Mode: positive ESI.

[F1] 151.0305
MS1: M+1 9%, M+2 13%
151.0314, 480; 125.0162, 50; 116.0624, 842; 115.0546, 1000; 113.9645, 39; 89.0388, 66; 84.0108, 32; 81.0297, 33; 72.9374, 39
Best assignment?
Composition C9H8Cl+; not identified further. It comes off at 3.0 min. CE 53.
Peaks: 89.0388: C7H5+ (C2H3Cl lost); 115.0546: C9H7+ (HCl lost); 116.0624: C9H8+•; 125.0162: C7H6Cl+ (C2H2 lost); 151.0314: precursor

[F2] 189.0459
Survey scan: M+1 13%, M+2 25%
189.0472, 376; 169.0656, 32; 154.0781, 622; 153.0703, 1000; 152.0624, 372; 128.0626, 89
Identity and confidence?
Composition C12H10Cl+; not identified further. It comes off at 3.0 min. CE 53.
Chance of each structure: 1-(8-chloronaphthalen-1-yl)ethanol, CC(O)c1cccc2cccc(Cl)c12 as [M+H-H2O]+ 14%; Clc1ccc(-c2ccccc2)cc1 as [M+H]+ 5%; none of these 81%
Peaks: 153.0703: C12H9+ (HCl lost); 154.0781: C12H10+•; 189.0472: precursor

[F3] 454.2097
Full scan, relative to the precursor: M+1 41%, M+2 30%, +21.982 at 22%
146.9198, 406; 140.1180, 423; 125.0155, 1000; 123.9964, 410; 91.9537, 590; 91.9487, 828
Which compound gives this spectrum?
No annotation. It comes off at 3.0 min. CE 53.

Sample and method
Organism: Rattus norvegicus
MS platform: Thermo Q Exactive Orbitrap
Run details: time: 3 weeks treatment; health: control (group housed); material: serum; treatment: fluoxetine; dose: 15 mg/kg/day; group: Control
Study: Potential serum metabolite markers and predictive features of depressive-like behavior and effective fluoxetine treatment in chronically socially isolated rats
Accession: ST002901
